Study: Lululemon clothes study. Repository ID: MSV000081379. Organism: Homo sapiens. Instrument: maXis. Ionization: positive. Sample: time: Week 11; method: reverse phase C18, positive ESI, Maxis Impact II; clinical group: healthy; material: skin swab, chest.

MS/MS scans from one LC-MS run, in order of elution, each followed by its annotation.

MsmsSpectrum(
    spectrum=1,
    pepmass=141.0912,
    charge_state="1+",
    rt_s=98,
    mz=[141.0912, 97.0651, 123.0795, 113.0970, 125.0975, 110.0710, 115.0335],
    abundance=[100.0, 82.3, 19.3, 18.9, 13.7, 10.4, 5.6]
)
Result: Composition C8H13O2+; not identified further.
Peak assignments: 97.0651 = C6H9O+ loss of C2H4O | 113.0970 = C7H13O+ loss of CO | 123.0795 = C8H11O+ loss of H2O | 141.0912 = precursor

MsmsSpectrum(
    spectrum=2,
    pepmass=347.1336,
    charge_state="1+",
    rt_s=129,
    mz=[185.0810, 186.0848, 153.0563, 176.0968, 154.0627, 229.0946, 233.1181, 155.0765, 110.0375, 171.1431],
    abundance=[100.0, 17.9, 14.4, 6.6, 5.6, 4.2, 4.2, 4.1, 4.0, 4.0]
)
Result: Likely formula C15H22O9 ([M+H]+, ion C15H23O9+).
Peak assignments: 153.0563 = C8H9O3+ loss of C7H14O6 | 185.0810 = C9H13O4+ loss of C6H10O5 | 229.0946 = C7H17O8+ loss of C8H6O | 233.1181 = C14H17O3+ loss of CH6O6

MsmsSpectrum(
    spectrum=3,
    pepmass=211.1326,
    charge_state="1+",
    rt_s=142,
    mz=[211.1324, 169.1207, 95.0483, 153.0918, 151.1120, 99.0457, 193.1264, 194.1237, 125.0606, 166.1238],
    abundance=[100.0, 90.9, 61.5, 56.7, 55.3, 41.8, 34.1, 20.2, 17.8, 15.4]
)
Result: Composition C12H19O3+; not identified further.
Peak assignments: 95.0483 = C6H7O+ loss of C6H12O2 | 99.0457 = C5H7O2+ loss of C7H12O | 125.0606 = C7H9O2+ loss of C5H10O | 151.1120 = C10H15O+ loss of C2H4O2 | 153.0918 = C9H13O2+ loss of C3H6O | 169.1207 = C10H17O2+ loss of C2H2O | 211.1324 = precursor

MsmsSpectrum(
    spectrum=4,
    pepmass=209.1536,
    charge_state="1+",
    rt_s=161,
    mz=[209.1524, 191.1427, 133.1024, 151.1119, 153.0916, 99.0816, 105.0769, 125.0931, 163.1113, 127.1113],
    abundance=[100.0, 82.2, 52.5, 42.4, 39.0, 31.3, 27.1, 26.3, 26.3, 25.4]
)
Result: Composition C13H21O2+; not identified further.
Peak assignments: 99.0816 = C6H11O+ loss of C7H10O | 127.1113 = C8H15O+ loss of C5H6O | 133.1024 = C10H13+ loss of C3H8O2 | 151.1119 = C10H15O+ loss of C3H6O | 153.0916 = C9H13O2+ loss of C4H8 | 163.1113 = C11H15O+ loss of C2H6O | 191.1427 = C13H19O+ loss of H2O | 209.1524 = precursor
Ranked candidates for C13H20O2 [M+H]+: CC(=O)C=CC12OC1(C)CCCC2(C)C 0.31 | something else 0.69

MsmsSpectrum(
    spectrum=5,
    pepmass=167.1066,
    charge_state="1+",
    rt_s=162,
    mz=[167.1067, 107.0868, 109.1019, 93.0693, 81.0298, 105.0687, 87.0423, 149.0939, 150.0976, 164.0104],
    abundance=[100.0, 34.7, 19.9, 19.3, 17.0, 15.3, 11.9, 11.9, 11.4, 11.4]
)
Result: Likely formula C10H14O2 ([M+H]+, ion C10H15O2+).
Peak assignments: 87.0423 = C4H7O2+ loss of C6H8 | 93.0693 = C7H9+ loss of C3H6O2 | 105.0687 = C8H9+ loss of C2H6O2 | 107.0868 = C8H11+ loss of C2H4O2 | 109.1019 = C8H13+ loss of C2H2O2 | 167.1067 = precursor
Ranked candidates for C10H14O2 [M+H]+: Nepetalactone, CC1=COC(=O)C2C(C)CCC12 0.41 | 5-(cyclohexen-1-yl)oxolan-2-one, O=C1CCC(C2=CCCCC2)O1 0.08 | 2-(1,5-dimethylcyclohexa-2,4-dien-1-yl)acetic acid, CC1=CC=CC(C)(CC(=O)O)C1 0.04 | something else 0.47

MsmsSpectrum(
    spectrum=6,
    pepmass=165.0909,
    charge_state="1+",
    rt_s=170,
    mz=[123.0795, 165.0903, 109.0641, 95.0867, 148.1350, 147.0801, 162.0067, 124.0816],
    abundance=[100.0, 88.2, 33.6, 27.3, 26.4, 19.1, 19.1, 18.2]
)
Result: Composition C10H13O2+; not identified further.
Peak assignments: 95.0867 = C7H11+ loss of C3H2O2 | 109.0641 = C7H9O+ loss of C3H4O | 123.0795 = C8H11O+ loss of C2H2O | 147.0801 = C10H11O+ loss of H2O | 165.0903 = precursor

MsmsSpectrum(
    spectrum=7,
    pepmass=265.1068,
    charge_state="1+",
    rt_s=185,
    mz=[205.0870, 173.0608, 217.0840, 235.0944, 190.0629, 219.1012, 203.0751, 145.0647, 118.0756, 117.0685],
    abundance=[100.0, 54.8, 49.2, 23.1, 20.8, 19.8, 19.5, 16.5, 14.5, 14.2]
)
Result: Composition C14H17O5+; not identified further.
Peak assignments: 117.0685 = C9H9+ loss of C5H8O5 | 145.0647 = C10H9O+ loss of C4H8O4 | 173.0608 = C11H9O2+ loss of C3H8O3 | 205.0870 = C12H13O3+ loss of C2H4O2 | 217.0840 = C13H13O3+ loss of CH4O2 | 219.1012 = C13H15O3+ loss of CH2O2 | 235.0944 = C13H15O4+ loss of CH2O

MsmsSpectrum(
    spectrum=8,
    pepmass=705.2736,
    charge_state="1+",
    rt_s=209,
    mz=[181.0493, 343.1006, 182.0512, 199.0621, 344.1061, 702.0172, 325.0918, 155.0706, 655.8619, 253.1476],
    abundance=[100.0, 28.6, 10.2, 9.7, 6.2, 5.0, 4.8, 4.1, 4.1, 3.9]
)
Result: Likely formula C35H44O15 ([M+H]+, ion C35H45O15+). Class: Lignan glycosides.
Peak assignments: 155.0706 = C8H11O3+ | 181.0493 = C9H9O4+ | 199.0621 = C9H11O5+ | 325.0918 = C15H17O8+
Ranked candidates for C35H44O15 [M+H]+: COc1cc(CC(CO)C(CO)Cc2ccc(OC3OC(COC(=O)c4cc(OC)c(O)c(OC)c4)C(O)C(O)C3O)c(OC)c2)ccc1O (in silico) 0.16 | something else 0.84

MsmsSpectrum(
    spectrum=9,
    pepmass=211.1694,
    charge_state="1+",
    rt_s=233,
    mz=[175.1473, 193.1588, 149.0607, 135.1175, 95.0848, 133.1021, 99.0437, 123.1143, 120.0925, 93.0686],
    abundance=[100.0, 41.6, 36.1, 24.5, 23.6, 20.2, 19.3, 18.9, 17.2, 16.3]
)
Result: Composition C13H23O2+; not identified further.
Peak assignments: 93.0686 = C7H9+ loss of C6H14O2 | 95.0848 = C7H11+ loss of C6H12O2 | 99.0437 = C5H7O2+ loss of C8H16 | 133.1021 = C10H13+ loss of C3H10O2 | 135.1175 = C10H15+ loss of C3H8O2 | 175.1473 = C13H19+ loss of 2 H2O | 193.1588 = C13H21O+ loss of H2O

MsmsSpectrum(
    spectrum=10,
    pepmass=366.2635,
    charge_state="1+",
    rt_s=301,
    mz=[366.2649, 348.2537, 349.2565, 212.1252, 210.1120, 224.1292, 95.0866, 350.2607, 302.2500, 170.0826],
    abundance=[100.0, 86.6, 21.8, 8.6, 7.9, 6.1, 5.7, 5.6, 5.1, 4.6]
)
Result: Ion formula probably C21H36NO4+.
Peak assignments: 95.0866 = C7H11+ | 170.0826 = C8H12NO3+ loss of C13H24O | 210.1120 = C11H16NO3+ loss of C10H20O | 224.1292 = C12H18NO3+ loss of C9H18O | 302.2500 = C20H32NO+ loss of CH2O2 + H2O | 348.2537 = C21H34NO3+ loss of H2O | 366.2649 = precursor

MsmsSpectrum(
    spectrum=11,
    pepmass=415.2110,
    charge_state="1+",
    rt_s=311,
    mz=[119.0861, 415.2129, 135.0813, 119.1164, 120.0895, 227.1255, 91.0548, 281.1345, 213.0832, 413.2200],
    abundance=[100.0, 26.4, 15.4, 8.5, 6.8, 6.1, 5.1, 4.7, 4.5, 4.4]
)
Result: Ion formula probably C24H31O6+.
Peak assignments: 91.0548 = C7H7+ | 119.0861 = C9H11+ | 135.0813 = C9H11O+ | 227.1255 = C12H19O4+ loss of C12H12O2 | 281.1345 = C22H17+ loss of C2H14O6 | 415.2129 = precursor

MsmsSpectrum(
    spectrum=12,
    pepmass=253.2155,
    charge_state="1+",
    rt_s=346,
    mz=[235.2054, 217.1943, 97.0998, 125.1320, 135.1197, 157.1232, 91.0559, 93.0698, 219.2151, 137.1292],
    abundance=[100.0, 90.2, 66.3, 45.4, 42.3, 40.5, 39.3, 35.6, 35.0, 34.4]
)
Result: Composition C16H29O2+; not identified further.
Peak assignments: 91.0559 = C7H7+ loss of C9H22O2 | 93.0698 = C7H9+ loss of C9H20O2 | 97.0998 = C7H13+ loss of C9H16O2 | 125.1320 = C9H17+ loss of C7H12O2 | 157.1232 = C9H17O2+ loss of C7H12 | 217.1943 = C16H25+ loss of 2 H2O | 235.2054 = C16H27O+ loss of H2O

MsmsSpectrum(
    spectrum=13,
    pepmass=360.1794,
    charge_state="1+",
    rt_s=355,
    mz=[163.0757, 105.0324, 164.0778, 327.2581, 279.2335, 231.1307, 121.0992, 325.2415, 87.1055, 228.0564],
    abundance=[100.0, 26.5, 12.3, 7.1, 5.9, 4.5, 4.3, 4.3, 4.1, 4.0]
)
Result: Composition C20H26NO5+; not identified further.
Peak assignments: 105.0324 = C7H5O+ | 163.0757 = C10H11O2+ loss of C10H15NO3

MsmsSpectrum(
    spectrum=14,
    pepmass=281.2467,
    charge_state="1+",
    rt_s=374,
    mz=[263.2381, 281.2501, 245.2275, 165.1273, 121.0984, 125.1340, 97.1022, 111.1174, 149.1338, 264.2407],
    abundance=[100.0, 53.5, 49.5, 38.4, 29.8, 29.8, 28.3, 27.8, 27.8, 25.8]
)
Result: Composition C18H33O2+; not identified further.
Peak assignments: 97.1022 = C7H13+ loss of C11H20O2 | 111.1174 = C8H15+ loss of C10H18O2 | 125.1340 = C9H17+ loss of C9H16O2 | 149.1338 = C11H17+ loss of C7H16O2 | 165.1273 = C11H17O+ loss of C7H16O | 245.2275 = C18H29+ loss of 2 H2O | 263.2381 = C18H31O+ loss of H2O | 281.2501 = precursor

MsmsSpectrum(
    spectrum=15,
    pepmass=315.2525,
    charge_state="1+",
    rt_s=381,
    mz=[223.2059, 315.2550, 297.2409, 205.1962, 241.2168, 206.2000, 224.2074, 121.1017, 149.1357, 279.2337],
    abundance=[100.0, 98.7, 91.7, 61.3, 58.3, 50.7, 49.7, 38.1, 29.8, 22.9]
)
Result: Likely formula C18H34O4 ([M+H]+, ion C18H35O4+). Class: Glycerolipids.
Peak assignments: 121.1017 = C9H13+ loss of C9H22O4 | 205.1962 = C15H25+ loss of C3H10O4 | 223.2059 = C15H27O+ loss of C3H8O3 | 241.2168 = C15H29O2+ loss of C3H6O2 | 279.2337 = C18H31O2+ loss of 2 H2O | 297.2409 = C18H33O3+ loss of H2O | 315.2550 = precursor

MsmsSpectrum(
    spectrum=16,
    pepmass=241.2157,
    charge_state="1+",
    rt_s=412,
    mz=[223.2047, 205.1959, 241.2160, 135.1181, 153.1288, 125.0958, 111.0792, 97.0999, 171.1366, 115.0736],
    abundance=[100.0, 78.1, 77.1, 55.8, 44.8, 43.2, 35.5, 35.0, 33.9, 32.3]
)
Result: Composition C15H29O2+; not identified further.
Peak assignments: 97.0999 = C7H13+ loss of C8H16O2 | 111.0792 = C7H11O+ loss of C8H18O | 115.0736 = C6H11O2+ loss of C9H18 | 125.0958 = C8H13O+ loss of C7H16O | 153.1288 = C10H17O+ loss of C5H12O | 171.1366 = C10H19O2+ loss of C5H10 | 205.1959 = C15H25+ loss of 2 H2O | 223.2047 = C15H27O+ loss of H2O | 241.2160 = precursor

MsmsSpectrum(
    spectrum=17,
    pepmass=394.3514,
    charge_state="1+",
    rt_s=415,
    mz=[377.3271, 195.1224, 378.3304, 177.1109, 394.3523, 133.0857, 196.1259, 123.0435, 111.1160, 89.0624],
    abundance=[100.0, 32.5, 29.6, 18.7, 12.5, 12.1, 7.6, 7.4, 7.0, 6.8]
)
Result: Likely formula C21H44O5 ([M+NH4]+, ion C21H48NO5+). Class: Organooxygen compounds.
Peak assignments: 111.1160 = C8H15+ | 195.1224 = C8H19O5+ loss of C13H29N | 377.3271 = C21H45O5+ loss of NH3 | 394.3523 = precursor
Ranked candidates for C21H44O5 [M+NH4]+: 2-[2-[2-(2-tridecoxyethoxy)ethoxy]ethoxy]ethanol, CCCCCCCCCCCCCOCCOCCOCCOCCO 0.24 | 2-[2-[2-[2-(11-methyldodecoxy)ethoxy]ethoxy]ethoxy]ethanol, CC(C)CCCCCCCCCCOCCOCCOCCOCCO 0.10 | CCCCCCCCCC(C)CCOCCOCCOCCOCCO (in silico) 0.03 | something else 0.63

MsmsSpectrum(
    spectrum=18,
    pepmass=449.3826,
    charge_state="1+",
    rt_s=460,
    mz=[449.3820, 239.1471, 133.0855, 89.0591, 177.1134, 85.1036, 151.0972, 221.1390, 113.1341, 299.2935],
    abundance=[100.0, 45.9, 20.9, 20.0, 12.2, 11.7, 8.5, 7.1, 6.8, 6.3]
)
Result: Composition C25H53O6+; not identified further.
Peak assignments: 113.1341 = C8H17+ | 151.0972 = C6H15O4+ | 239.1471 = C10H23O6+ | 299.2935 = C19H39O2+ loss of C6H14O4 | 449.3820 = precursor
